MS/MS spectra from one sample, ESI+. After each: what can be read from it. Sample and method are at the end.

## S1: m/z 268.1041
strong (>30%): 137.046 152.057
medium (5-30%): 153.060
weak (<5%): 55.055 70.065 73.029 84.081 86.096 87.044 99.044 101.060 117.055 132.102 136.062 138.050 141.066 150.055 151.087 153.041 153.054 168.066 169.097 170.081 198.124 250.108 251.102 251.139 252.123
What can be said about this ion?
Ion C10H14N5O4+, likely [M+H]+ of C10H13N5O4; structure open. (p = 0.96). Retention time: 24 s.
Annotated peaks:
  153.041: C5H5N4O2+
  152.057: C5H6N5O+
  137.046: C5H5N4O+
  117.055: C5H9O3+
  101.060: C5H9O2+
Structure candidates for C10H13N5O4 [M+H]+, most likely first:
  0.14 2'-Deoxyguanosine, N=c1nc(O)c2ncn(C3CC(O)C(CO)O3)c2[nH]1
  0.86 something else

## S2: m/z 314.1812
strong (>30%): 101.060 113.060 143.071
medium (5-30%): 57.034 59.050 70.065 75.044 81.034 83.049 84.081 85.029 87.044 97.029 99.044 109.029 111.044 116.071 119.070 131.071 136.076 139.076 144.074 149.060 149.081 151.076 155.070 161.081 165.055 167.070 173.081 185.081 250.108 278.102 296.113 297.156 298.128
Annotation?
Ion formula probably C12H28NO8+. (p = 0.81). Retention time: 25 s.
Annotated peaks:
  297.156: C12H25O8+ loss of NH3
  185.081: C9H13O4+
  167.070: C9H11O3+
  165.055: C9H9O3+
  161.081: C7H13O4+
  155.070: C8H11O3+
  151.076: C9H11O2+
  149.081: C6H13O4+
  149.060: C9H9O2+
  143.071: C7H11O3+
  139.076: C8H11O2+
  131.071: C6H11O3+
  119.070: C5H11O3+
  113.060: C6H9O2+
  111.044: C6H7O2+
  109.029: C6H5O2+
  101.060: C5H9O2+
  99.044: C5H7O2+
  97.029: C5H5O2+
  87.044: C4H7O2+
  85.029: C4H5O2+
  83.049: C5H7O+
  81.034: C5H5O+
  75.044: C3H7O2+
  59.050: C3H7O+
  57.034: C3H5O+

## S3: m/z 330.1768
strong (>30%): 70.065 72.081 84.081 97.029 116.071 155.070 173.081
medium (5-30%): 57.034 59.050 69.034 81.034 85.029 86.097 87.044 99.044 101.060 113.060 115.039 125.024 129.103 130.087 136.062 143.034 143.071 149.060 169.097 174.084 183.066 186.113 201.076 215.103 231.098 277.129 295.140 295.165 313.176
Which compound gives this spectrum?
The ion is C12H28NO9+. (p = 0.94). Retention time: 27 s.
Annotated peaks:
  295.140: C12H23O8+ loss of H2O + NH3
  277.129: C12H21O7+ loss of 2 H2O + NH3
  201.076: C9H13O5+
  186.113: C9H16NO3+
  183.066: C9H11O4+
  173.081: C8H13O4+
  155.070: C8H11O3+
  149.060: C9H9O2+
  143.071: C7H11O3+
  143.034: C6H7O4+
  125.024: C6H5O3+
  115.039: C5H7O3+
  113.060: C6H9O2+
  101.060: C5H9O2+
  99.044: C5H7O2+
  97.029: C5H5O2+
  87.044: C4H7O2+
  85.029: C4H5O2+
  81.034: C5H5O+
  69.034: C4H5O+
  59.050: C3H7O+
  57.034: C3H5O+

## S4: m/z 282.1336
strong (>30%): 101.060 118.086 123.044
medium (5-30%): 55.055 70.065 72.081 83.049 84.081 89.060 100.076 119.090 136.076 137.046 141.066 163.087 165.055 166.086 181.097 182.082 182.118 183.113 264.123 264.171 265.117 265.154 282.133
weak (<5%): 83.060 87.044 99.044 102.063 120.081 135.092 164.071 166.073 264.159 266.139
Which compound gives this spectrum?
Ion formula probably C14H20NO5+. (p = 0.68). Retention time: 36 s.
Annotated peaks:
  282.133: C14H20NO5+ (precursor)
  264.123: C14H18NO4+ loss of H2O
  182.118: C10H16NO2+
  182.082: C9H12NO3+
  166.086: C9H12NO2+
  165.055: C9H9O3+
  136.076: C8H10NO+
  123.044: C7H7O2+
  118.086: C5H12NO2+
  101.060: C5H9O2+
  100.076: C5H10NO+
  89.060: C4H9O2+
  87.044: C4H7O2+
  84.081: C5H10N+
  83.049: C5H7O+
  72.081: C4H10N+
  70.065: C4H8N+
  55.055: C4H7+
Structure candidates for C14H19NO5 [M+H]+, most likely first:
  0.11 CC(C)C(NC(=O)CCc1ccc(O)c(O)c1)C(=O)O (in silico)
  0.89 something else

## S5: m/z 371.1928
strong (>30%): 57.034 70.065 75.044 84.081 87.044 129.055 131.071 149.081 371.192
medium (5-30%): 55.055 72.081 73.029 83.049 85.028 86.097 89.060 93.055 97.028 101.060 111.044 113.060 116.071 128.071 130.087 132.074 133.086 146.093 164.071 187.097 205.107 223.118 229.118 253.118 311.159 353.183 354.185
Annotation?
Ion formula probably C16H27N4O6+. (p = 0.70). Retention time: 38 s.
Annotated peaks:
  371.192: C16H27N4O6+ (precursor)
  353.183: C16H25N4O5+ loss of H2O
  253.118: C12H17N2O4+
  229.118: C10H17N2O4+
  223.118: C9H19O6+
  205.107: C9H17O5+
  164.071: C9H10NO2+
  149.081: C6H13O4+
  146.093: C5H12N3O2+
  133.086: C6H13O3+
  131.071: C6H11O3+
  130.087: C6H12NO2+
  129.055: C6H9O3+
  128.071: C6H10NO2+
  116.071: C5H10NO2+
  113.060: C6H9O2+
  111.044: C6H7O2+
  101.060: C5H9O2+
  97.028: C5H5O2+
  93.055: C3H9O3+
  89.060: C4H9O2+
  87.044: C4H7O2+
  86.097: C5H12N+
  85.028: C4H5O2+
  84.081: C5H10N+
  83.049: C5H7O+
  75.044: C3H7O2+
  73.029: C3H5O2+
  72.081: C4H10N+
  70.065: C4H8N+
  57.034: C3H5O+
  55.055: C4H7+

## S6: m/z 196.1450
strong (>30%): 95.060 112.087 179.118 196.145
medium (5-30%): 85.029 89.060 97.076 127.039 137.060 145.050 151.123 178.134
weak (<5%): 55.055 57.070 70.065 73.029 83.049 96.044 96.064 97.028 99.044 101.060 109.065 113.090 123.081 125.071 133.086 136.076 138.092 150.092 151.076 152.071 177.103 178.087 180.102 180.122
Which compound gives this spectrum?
Ion C10H18N3O+, likely [M+H]+ of C10H17N3O; structure open. (p = 0.96). Retention time: 41 s.
Annotated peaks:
  196.145: C10H18N3O+ (precursor)
  179.118: C10H15N2O+ loss of NH3
  178.134: C10H16N3+ loss of H2O
  151.123: C9H15N2+ loss of CH3NO
  112.087: C5H10N3+ loss of C5H8O
  109.065: C7H9O+ loss of C3H9N3
  97.076: C5H9N2+ loss of C5H9NO
  96.044: C5H6NO+
  95.060: C5H7N2+
  83.049: C5H7O+
  57.070: C4H9+

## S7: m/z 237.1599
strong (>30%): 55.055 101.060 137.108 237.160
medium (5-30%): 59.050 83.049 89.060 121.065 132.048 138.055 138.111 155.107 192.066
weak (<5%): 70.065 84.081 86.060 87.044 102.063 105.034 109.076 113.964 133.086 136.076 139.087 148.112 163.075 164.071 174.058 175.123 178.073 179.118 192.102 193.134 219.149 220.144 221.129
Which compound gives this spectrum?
Ion formula probably C13H21N2O2+. (p = 0.75). Retention time: 44 s.
Annotated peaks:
  237.160: C13H21N2O2+ (precursor)
  221.129: C12H17N2O2+ loss of CH4
  193.134: C11H17N2O+ loss of C2H4O
  192.102: C11H14NO2+ loss of C2H7N
  179.118: C10H15N2O+ loss of C3H6O
  175.123: C11H15N2+ loss of C2H6O2
  163.075: C10H11O2+ loss of C3H10N2
  155.107: C9H15O2+ loss of C4H6N2
  148.112: C10H14N+ loss of C3H7NO2
  138.055: C7H8NO2+ loss of C6H13N
  137.108: C8H13N2+
  121.065: C8H9O+
  105.034: C7H5O+
  101.060: C5H9O2+
  87.044: C4H7O2+
  83.049: C5H7O+
  59.050: C3H7O+
  55.055: C4H7+

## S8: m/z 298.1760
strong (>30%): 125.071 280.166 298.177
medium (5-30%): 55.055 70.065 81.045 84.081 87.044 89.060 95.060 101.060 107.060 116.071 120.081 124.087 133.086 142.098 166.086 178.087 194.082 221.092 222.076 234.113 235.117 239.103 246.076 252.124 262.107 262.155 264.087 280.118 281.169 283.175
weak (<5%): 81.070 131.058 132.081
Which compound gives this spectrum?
Ion C14H24N3O4+, likely [M+H]+ of C14H23N3O4; structure open. (p = 0.83). Retention time: 47 s.
Annotated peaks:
  298.177: C14H24N3O4+ (precursor)
  280.166: C14H22N3O3+ loss of H2O
  262.155: C14H20N3O2+ loss of 2 H2O
  252.124: C13H18NO4+ loss of CH6N2
  239.103: C11H15N2O4+ loss of C3H9N
  234.113: C13H16NO3+ loss of CH8N2O
  221.092: C11H13N2O3+ loss of C3H11NO
  194.082: C10H12NO3+
  178.087: C10H12NO2+
  166.086: C9H12NO2+
  142.098: C6H12N3O+
  132.081: C9H10N+
  125.071: C6H9N2O+
  124.087: C6H10N3+
  120.081: C8H10N+
  116.071: C5H10NO2+
  107.060: C6H7N2+
  101.060: C5H9O2+
  95.060: C5H7N2+
  87.044: C4H7O2+
  84.081: C5H10N+
  81.070: C6H9+
  81.045: C4H5N2+
  70.065: C4H8N+
  55.055: C4H7+
Structure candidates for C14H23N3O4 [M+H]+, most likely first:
  0.21 O=C(O)CCCCCCC(=O)NC(CO)Cc1cnc[nH]1 (in silico)
  0.79 something else

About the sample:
Species: Homo sapiens
MS platform: Q Exactive
Study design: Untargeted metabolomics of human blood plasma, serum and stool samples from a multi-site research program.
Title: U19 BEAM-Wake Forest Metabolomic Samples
Tags: Serum, Plasma, Fecal
Repository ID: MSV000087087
